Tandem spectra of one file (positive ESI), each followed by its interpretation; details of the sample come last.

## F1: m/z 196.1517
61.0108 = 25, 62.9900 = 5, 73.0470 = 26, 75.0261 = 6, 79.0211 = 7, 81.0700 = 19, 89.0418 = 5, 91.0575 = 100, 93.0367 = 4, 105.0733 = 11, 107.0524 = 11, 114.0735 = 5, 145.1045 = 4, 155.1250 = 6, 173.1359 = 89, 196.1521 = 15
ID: Unknown. tR 18.2 min.

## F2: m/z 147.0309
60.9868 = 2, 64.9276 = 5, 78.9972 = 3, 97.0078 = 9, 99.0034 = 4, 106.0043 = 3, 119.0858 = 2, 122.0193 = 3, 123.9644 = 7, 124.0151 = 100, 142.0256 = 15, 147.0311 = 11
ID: Unknown. tR 16.8 min.

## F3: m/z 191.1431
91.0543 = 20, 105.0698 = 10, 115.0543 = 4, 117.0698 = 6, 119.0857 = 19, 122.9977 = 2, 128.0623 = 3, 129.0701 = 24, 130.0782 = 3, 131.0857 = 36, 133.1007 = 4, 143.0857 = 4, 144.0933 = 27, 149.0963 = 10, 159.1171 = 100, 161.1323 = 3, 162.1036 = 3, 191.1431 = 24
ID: Ion formula C13H19O+; adduct and structure open. Class: Benzene and substituted derivatives. (p = 1.00). tR 18.3 min.
Peak assignments: 91.0543 = C7H7+; 105.0698 = C8H9+; 117.0698 = C9H9+; 119.0857 = C9H11+; 129.0701 = C10H9+; 131.0857 = C10H11+; 144.0933 = C11H12+•; 149.0963 = C10H13O+; 159.1171 = C12H15+; 191.1431 = C13H19O+ precursor

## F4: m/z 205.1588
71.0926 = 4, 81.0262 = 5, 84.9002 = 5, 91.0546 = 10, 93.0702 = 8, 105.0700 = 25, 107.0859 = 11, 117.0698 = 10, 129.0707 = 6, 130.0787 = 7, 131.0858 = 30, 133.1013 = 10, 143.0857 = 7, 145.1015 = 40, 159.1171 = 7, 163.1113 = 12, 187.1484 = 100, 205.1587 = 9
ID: Ion formula C14H21O+; adduct and structure open. (p = 1.00). tR 17.9 min.
Peak assignments: 91.0546 = C7H7+; 93.0702 = C7H9+; 105.0700 = C8H9+; 107.0859 = C8H11+; 117.0698 = C9H9+; 131.0858 = C10H11+; 133.1013 = C10H13+; 143.0857 = C11H11+; 145.1015 = C11H13+; 159.1171 = C12H15+; 163.1113 = C11H15O+; 187.1484 = C14H19+; 205.1587 = C14H21O+ precursor

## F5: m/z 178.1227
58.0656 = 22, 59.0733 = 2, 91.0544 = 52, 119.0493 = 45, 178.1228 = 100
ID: Ion formula C11H16NO+; adduct and structure open. Class: Benzene and substituted derivatives. (p = 1.00). tR 17.7 min.
Candidates for C11H16NO [M]+, with the chance of each: (3-formylphenyl)methyl-trimethylazanium, C[N+](C)(C)Cc1cccc(C=O)c1 34%; (2-formylphenyl)methyl-trimethylazanium, C[N+](C)(C)Cc1ccccc1C=O 27%; trimethyl(phenacyl)azanium, C[N+](C)(C)CC(=O)c1ccccc1 16%; (4-formylphenyl)methyl-trimethylazanium, C[N+](C)(C)Cc1ccc(C=O)cc1 4%; something else 19%
Peak assignments: 58.0656 = C3H8N+; 91.0544 = C7H7+; 119.0493 = C8H7O+; 178.1228 = C11H16NO+ precursor

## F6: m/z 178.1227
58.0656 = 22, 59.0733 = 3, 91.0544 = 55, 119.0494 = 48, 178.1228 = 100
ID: Ion formula C11H16NO+; adduct and structure open. (p = 1.00). tR 18.1 min.
Candidates for C11H16NO [M]+, with the chance of each: (3-formylphenyl)methyl-trimethylazanium, C[N+](C)(C)Cc1cccc(C=O)c1 34%; (2-formylphenyl)methyl-trimethylazanium, C[N+](C)(C)Cc1ccccc1C=O 27%; trimethyl(phenacyl)azanium, C[N+](C)(C)CC(=O)c1ccccc1 16%; (4-formylphenyl)methyl-trimethylazanium, C[N+](C)(C)Cc1ccc(C=O)cc1 4%; something else 19%
Peak assignments: 58.0656 = C3H8N+; 91.0544 = C7H7+; 119.0494 = C8H7O+; 178.1228 = C11H16NO+ precursor

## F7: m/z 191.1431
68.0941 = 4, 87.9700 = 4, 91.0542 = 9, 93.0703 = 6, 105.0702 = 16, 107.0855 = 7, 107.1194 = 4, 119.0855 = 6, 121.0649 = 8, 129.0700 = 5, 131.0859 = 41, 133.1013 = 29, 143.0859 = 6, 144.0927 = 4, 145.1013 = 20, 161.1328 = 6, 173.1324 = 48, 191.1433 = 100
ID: Ion formula C13H19O+; adduct and structure open. (p = 1.00). tR 17.5 min.
Peak assignments: 91.0542 = C7H7+; 93.0703 = C7H9+; 105.0702 = C8H9+; 107.0855 = C8H11+; 119.0855 = C9H11+; 121.0649 = C8H9O+; 129.0700 = C10H9+; 131.0859 = C10H11+; 133.1013 = C10H13+; 143.0859 = C11H11+; 145.1013 = C11H13+; 161.1328 = C12H17+; 173.1324 = C13H17+; 191.1433 = C13H19O+ precursor

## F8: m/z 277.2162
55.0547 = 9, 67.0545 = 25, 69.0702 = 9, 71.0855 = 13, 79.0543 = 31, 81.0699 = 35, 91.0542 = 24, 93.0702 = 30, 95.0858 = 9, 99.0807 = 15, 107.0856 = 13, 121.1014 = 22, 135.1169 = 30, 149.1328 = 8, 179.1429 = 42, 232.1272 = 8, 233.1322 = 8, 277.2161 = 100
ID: Ion formula C18H29O2+; adduct and structure open. (p = 1.00). tR 18.3 min.
Peak assignments: 55.0547 = C4H7+; 67.0545 = C5H7+; 69.0702 = C5H9+; 71.0855 = C5H11+; 79.0543 = C6H7+; 81.0699 = C6H9+; 91.0542 = C7H7+; 93.0702 = C7H9+; 95.0858 = C7H11+; 99.0807 = C6H11O+; 107.0856 = C8H11+; 121.1014 = C9H13+; 135.1169 = C10H15+; 149.1328 = C11H17+; 179.1429 = C12H19O+; 277.2161 = C18H29O2+ precursor

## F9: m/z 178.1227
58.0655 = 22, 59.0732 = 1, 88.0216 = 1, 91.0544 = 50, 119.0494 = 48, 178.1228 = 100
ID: Ion formula C11H16NO+; adduct and structure open. Class: Benzene and substituted derivatives. (p = 1.00). tR 18.0 min.
Candidates for C11H16NO [M]+, with the chance of each: (3-formylphenyl)methyl-trimethylazanium, C[N+](C)(C)Cc1cccc(C=O)c1 34%; (2-formylphenyl)methyl-trimethylazanium, C[N+](C)(C)Cc1ccccc1C=O 27%; trimethyl(phenacyl)azanium, C[N+](C)(C)CC(=O)c1ccccc1 16%; (4-formylphenyl)methyl-trimethylazanium, C[N+](C)(C)Cc1ccc(C=O)cc1 4%; something else 19%
Peak assignments: 58.0655 = C3H8N+; 91.0544 = C7H7+; 119.0494 = C8H7O+; 178.1228 = C11H16NO+ precursor

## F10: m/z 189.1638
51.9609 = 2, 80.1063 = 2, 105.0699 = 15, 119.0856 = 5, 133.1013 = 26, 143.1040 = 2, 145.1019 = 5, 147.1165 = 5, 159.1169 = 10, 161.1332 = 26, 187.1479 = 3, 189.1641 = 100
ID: Ion formula C14H21+; adduct and structure open. (p = 1.00). tR 18.0 min.
Peak assignments: 105.0699 = C8H9+; 119.0856 = C9H11+; 133.1013 = C10H13+; 145.1019 = C11H13+; 147.1165 = C11H15+; 159.1169 = C12H15+; 161.1332 = C12H17+; 189.1641 = C14H21+ precursor

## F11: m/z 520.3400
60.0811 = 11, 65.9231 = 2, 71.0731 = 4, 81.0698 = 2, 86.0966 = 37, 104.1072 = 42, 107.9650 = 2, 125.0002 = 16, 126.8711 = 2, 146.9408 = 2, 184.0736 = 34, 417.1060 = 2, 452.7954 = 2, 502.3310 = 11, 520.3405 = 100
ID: Lipid: LPC 18:2 (C26H50NO7P, [M+H]+). tR 18.0 min.
Peak assignments: 60.0811 = C3H10N+; 81.0698 = C6H9+; 86.0966 = C5H12N+; 104.1072 = C5H14NO+; 125.0002 = C2H6O4P+; 184.0736 = C5H15NO4P+; 502.3310 = C26H49NO6P+; 520.3405 = C26H51NO7P+ precursor

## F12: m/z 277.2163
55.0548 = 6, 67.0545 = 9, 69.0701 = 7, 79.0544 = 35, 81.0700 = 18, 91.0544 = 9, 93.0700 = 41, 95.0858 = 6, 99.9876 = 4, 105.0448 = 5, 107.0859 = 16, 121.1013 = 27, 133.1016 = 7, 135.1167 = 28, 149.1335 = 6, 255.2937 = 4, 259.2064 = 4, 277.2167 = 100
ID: Ion formula C18H29O2+; adduct and structure open. Class: Fatty Acyls. (p = 1.00). tR 17.9 min.
Peak assignments: 55.0548 = C4H7+; 67.0545 = C5H7+; 69.0701 = C5H9+; 79.0544 = C6H7+; 81.0700 = C6H9+; 91.0544 = C7H7+; 93.0700 = C7H9+; 95.0858 = C7H11+; 107.0859 = C8H11+; 121.1013 = C9H13+; 133.1016 = C10H13+; 135.1167 = C10H15+; 149.1335 = C11H17+; 259.2064 = C18H27O+; 277.2167 = C18H29O2+ precursor

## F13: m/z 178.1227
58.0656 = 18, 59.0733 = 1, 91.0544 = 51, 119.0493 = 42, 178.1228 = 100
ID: Ion formula C11H16NO+; adduct and structure open. (p = 1.00). tR 16.9 min.
Candidates for C11H16NO [M]+, with the chance of each: (3-formylphenyl)methyl-trimethylazanium, C[N+](C)(C)Cc1cccc(C=O)c1 34%; (2-formylphenyl)methyl-trimethylazanium, C[N+](C)(C)Cc1ccccc1C=O 27%; trimethyl(phenacyl)azanium, C[N+](C)(C)CC(=O)c1ccccc1 16%; (4-formylphenyl)methyl-trimethylazanium, C[N+](C)(C)Cc1ccc(C=O)cc1 4%; something else 19%
Peak assignments: 58.0656 = C3H8N+; 91.0544 = C7H7+; 119.0493 = C8H7O+; 178.1228 = C11H16NO+ precursor

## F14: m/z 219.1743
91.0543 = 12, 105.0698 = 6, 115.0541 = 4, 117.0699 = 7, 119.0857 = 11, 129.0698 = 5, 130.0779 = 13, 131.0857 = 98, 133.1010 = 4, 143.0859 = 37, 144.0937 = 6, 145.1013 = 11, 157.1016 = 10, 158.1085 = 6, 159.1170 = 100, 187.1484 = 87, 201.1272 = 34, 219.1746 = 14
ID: Ion formula C15H23O+; adduct and structure open. (p = 1.00). tR 17.6 min.
Peak assignments: 91.0543 = C7H7+; 105.0698 = C8H9+; 117.0699 = C9H9+; 119.0857 = C9H11+; 130.0779 = C10H10+•; 131.0857 = C10H11+; 133.1010 = C10H13+; 145.1013 = C11H13+; 157.1016 = C12H13+; 159.1170 = C12H15+; 187.1484 = C14H19+; 219.1746 = C15H23O+ precursor

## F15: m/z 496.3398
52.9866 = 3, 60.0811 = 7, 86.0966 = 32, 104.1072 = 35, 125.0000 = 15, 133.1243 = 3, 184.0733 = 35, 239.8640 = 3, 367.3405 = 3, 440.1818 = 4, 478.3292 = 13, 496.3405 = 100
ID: Level 3: LPC 16:0 | C24H50NO7P | [M+H]+. tR 18.2 min.
Peak assignments: 60.0811 = C3H10N+; 86.0966 = C5H12N+; 104.1072 = C5H14NO+; 125.0000 = C2H6O4P+; 184.0733 = C5H15NO4P+; 478.3292 = C24H49NO6P+; 496.3405 = C24H51NO7P+ precursor

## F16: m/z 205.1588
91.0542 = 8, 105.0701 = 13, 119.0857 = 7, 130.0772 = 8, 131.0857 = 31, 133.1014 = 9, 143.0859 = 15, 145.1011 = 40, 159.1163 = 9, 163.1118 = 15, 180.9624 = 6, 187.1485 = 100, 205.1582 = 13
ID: Ion formula C14H21O+; adduct and structure open. (p = 1.00). tR 17.0 min.
Peak assignments: 91.0542 = C7H7+; 105.0701 = C8H9+; 119.0857 = C9H11+; 131.0857 = C10H11+; 133.1014 = C10H13+; 143.0859 = C11H11+; 145.1011 = C11H13+; 159.1163 = C12H15+; 163.1118 = C11H15O+; 187.1485 = C14H19+; 205.1582 = C14H21O+ precursor

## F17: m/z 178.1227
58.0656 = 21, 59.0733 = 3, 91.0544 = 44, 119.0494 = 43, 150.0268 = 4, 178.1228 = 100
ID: Ion formula C11H16NO+; adduct and structure open. (p = 1.00). tR 17.3 min.
Candidates for C11H16NO [M]+, with the chance of each: (3-formylphenyl)methyl-trimethylazanium, C[N+](C)(C)Cc1cccc(C=O)c1 34%; (2-formylphenyl)methyl-trimethylazanium, C[N+](C)(C)Cc1ccccc1C=O 27%; trimethyl(phenacyl)azanium, C[N+](C)(C)CC(=O)c1ccccc1 16%; (4-formylphenyl)methyl-trimethylazanium, C[N+](C)(C)Cc1ccc(C=O)cc1 4%; something else 19%
Peak assignments: 58.0656 = C3H8N+; 91.0544 = C7H7+; 119.0494 = C8H7O+; 178.1228 = C11H16NO+ precursor

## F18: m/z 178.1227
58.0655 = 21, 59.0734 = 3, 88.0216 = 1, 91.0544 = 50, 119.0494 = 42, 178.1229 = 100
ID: Ion formula C11H16NO+; adduct and structure open. Class: Benzene and substituted derivatives. (p = 1.00). tR 17.9 min.
Candidates for C11H16NO [M]+, with the chance of each: (3-formylphenyl)methyl-trimethylazanium, C[N+](C)(C)Cc1cccc(C=O)c1 34%; (2-formylphenyl)methyl-trimethylazanium, C[N+](C)(C)Cc1ccccc1C=O 27%; trimethyl(phenacyl)azanium, C[N+](C)(C)CC(=O)c1ccccc1 16%; (4-formylphenyl)methyl-trimethylazanium, C[N+](C)(C)Cc1ccc(C=O)cc1 4%; something else 19%
Peak assignments: 58.0655 = C3H8N+; 91.0544 = C7H7+; 119.0494 = C8H7O+; 178.1229 = C11H16NO+ precursor

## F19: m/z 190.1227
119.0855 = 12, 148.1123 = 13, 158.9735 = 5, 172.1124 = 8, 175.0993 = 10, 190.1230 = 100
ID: Likely formula C12H15NO ([M+H]+, ion C12H16NO+). (p = 0.91). tR 18.0 min.
Candidates for C12H15NO [M+H]+, with the chance of each: 4-[4-(dimethylamino)phenyl]but-3-en-2-one, CC(=O)C=Cc1ccc(N(C)C)cc1 7%; CC1=C2CCCCC2(C#N)CCC1=O 6%; something else 87%
Peak assignments: 119.0855 = C9H11+; 148.1123 = C10H14N+; 172.1124 = C12H14N+; 175.0993 = C11H13NO+•; 190.1230 = C12H16NO+ precursor

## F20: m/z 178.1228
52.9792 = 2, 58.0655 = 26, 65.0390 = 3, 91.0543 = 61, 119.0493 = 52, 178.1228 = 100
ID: Likely formula C11H15NO ([M+H]+, ion C11H16NO+). Class: Benzene and substituted derivatives. (p = 0.96). tR 17.4 min.
Peak assignments: 58.0655 = C3H8N+; 65.0390 = C5H5+; 91.0543 = C7H7+; 119.0493 = C8H7O+; 178.1228 = C11H16NO+ precursor

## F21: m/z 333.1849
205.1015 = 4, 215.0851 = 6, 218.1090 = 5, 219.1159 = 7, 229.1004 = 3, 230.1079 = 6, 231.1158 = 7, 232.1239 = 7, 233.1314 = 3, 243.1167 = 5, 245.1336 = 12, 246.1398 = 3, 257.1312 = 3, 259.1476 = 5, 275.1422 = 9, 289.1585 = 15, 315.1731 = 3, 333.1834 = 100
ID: No annotation. tR 17.8 min.

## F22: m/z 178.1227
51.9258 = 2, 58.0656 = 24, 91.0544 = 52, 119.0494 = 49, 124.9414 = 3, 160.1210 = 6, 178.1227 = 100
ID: Ion formula C11H16NO+; adduct and structure open. (p = 1.00). tR 17.1 min.
Candidates for C11H16NO [M]+, with the chance of each: (3-formylphenyl)methyl-trimethylazanium, C[N+](C)(C)Cc1cccc(C=O)c1 34%; (2-formylphenyl)methyl-trimethylazanium, C[N+](C)(C)Cc1ccccc1C=O 27%; trimethyl(phenacyl)azanium, C[N+](C)(C)CC(=O)c1ccccc1 16%; (4-formylphenyl)methyl-trimethylazanium, C[N+](C)(C)Cc1ccc(C=O)cc1 4%; something else 19%
Peak assignments: 58.0656 = C3H8N+; 91.0544 = C7H7+; 119.0494 = C8H7O+; 178.1227 = C11H16NO+ precursor

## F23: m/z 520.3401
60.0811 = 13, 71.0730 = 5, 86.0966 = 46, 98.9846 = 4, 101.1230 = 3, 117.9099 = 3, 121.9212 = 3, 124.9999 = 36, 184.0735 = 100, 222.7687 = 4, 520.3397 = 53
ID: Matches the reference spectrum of LPC 18:2: C26H50NO7P, ion [M+H]+. Class: lysophosphatidylcholine. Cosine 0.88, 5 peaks. tR 17.7 min.
Peak assignments: 86.0966 = C5H12N+; 98.9846 = H4O4P+; 124.9999 = C2H6O4P+; 184.0735 = C5H15NO4P+; 520.3397 = C26H51NO7P+ precursor

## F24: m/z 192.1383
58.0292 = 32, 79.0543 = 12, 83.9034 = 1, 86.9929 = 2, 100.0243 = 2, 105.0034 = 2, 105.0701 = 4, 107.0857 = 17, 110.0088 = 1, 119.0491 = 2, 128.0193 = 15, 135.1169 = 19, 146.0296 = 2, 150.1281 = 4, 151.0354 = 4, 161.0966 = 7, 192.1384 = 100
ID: Likely formula C12H17NO ([M+H]+, ion C12H18NO+). Class: Benzene and substituted derivatives. (p = 0.97). tR 17.0 min.
Candidates for C12H17NO [M+H]+, with the chance of each: 3,4-diethyl-N-methylbenzamide, CCc1ccc(C(=O)NC)cc1CC 8%; 3,5-diethyl-N-methylbenzamide, CCc1cc(CC)cc(C(=O)NC)c1 6%; something else 86%
Peak assignments: 58.0292 = C2H4NO+; 79.0543 = C6H7+; 105.0701 = C8H9+; 107.0857 = C8H11+; 119.0491 = C8H7O+; 135.1169 = C10H15+; 150.1281 = C10H16N+; 161.0966 = C11H13O+; 192.1384 = C12H18NO+ precursor

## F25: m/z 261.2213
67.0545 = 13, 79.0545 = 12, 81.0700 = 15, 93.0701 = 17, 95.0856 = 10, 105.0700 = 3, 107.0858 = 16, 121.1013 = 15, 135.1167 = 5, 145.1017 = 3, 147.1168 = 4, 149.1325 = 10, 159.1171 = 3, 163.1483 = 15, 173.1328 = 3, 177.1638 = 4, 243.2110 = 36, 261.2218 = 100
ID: Ion formula C18H29O+; adduct and structure open. (p = 1.00). tR 18.0 min.
Peak assignments: 67.0545 = C5H7+; 79.0545 = C6H7+; 81.0700 = C6H9+; 93.0701 = C7H9+; 95.0856 = C7H11+; 105.0700 = C8H9+; 107.0858 = C8H11+; 121.1013 = C9H13+; 135.1167 = C10H15+; 145.1017 = C11H13+; 147.1168 = C11H15+; 149.1325 = C11H17+; 159.1171 = C12H15+; 163.1483 = C12H19+; 173.1328 = C13H17+; 177.1638 = C13H21+; 243.2110 = C18H27+; 261.2218 = C18H29O+ precursor

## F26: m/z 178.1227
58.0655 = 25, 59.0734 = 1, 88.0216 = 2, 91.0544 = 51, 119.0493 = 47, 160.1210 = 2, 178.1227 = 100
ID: Ion formula C11H16NO+; adduct and structure open. (p = 1.00). tR 17.0 min.
Candidates for C11H16NO [M]+, with the chance of each: (3-formylphenyl)methyl-trimethylazanium, C[N+](C)(C)Cc1cccc(C=O)c1 34%; (2-formylphenyl)methyl-trimethylazanium, C[N+](C)(C)Cc1ccccc1C=O 27%; trimethyl(phenacyl)azanium, C[N+](C)(C)CC(=O)c1ccccc1 16%; (4-formylphenyl)methyl-trimethylazanium, C[N+](C)(C)Cc1ccc(C=O)cc1 4%; something else 19%
Peak assignments: 58.0655 = C3H8N+; 91.0544 = C7H7+; 119.0493 = C8H7O+; 178.1227 = C11H16NO+ precursor

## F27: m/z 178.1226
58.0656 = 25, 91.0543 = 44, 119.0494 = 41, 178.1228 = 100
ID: Ion formula C11H16NO+; adduct and structure open. Class: Benzene and substituted derivatives. (p = 1.00). tR 17.6 min.
Candidates for C11H16NO [M]+, with the chance of each: (3-formylphenyl)methyl-trimethylazanium, C[N+](C)(C)Cc1cccc(C=O)c1 34%; (2-formylphenyl)methyl-trimethylazanium, C[N+](C)(C)Cc1ccccc1C=O 27%; trimethyl(phenacyl)azanium, C[N+](C)(C)CC(=O)c1ccccc1 16%; (4-formylphenyl)methyl-trimethylazanium, C[N+](C)(C)Cc1ccc(C=O)cc1 4%; something else 19%
Peak assignments: 58.0656 = C3H8N+; 91.0543 = C7H7+; 119.0494 = C8H7O+; 178.1228 = C11H16NO+ precursor

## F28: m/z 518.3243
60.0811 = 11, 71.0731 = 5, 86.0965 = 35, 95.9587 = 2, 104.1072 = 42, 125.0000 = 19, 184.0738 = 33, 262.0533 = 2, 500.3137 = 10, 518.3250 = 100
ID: [M+H]+ of LPC 18:3, C26H48NO7P (rule-based lipid annotation). tR 17.5 min.
Peak assignments: 60.0811 = C3H10N+; 86.0965 = C5H12N+; 104.1072 = C5H14NO+; 125.0000 = C2H6O4P+; 184.0738 = C5H15NO4P+; 500.3137 = C26H47NO6P+; 518.3250 = C26H49NO7P+ precursor

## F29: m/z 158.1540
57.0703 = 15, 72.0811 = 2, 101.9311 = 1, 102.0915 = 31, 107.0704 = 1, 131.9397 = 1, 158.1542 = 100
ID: Likely formula C9H19NO ([M+H]+, ion C9H20NO+). (p = 0.97). tR 17.1 min.
Peak assignments: 57.0703 = C4H9+; 72.0811 = C4H10N+; 102.0915 = C5H12NO+; 158.1542 = C9H20NO+ precursor

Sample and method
Instrument: Thermo Q-Exactive Focus
Preparation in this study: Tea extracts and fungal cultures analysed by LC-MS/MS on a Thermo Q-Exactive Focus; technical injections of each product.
Run type: pooled QC
Dataset: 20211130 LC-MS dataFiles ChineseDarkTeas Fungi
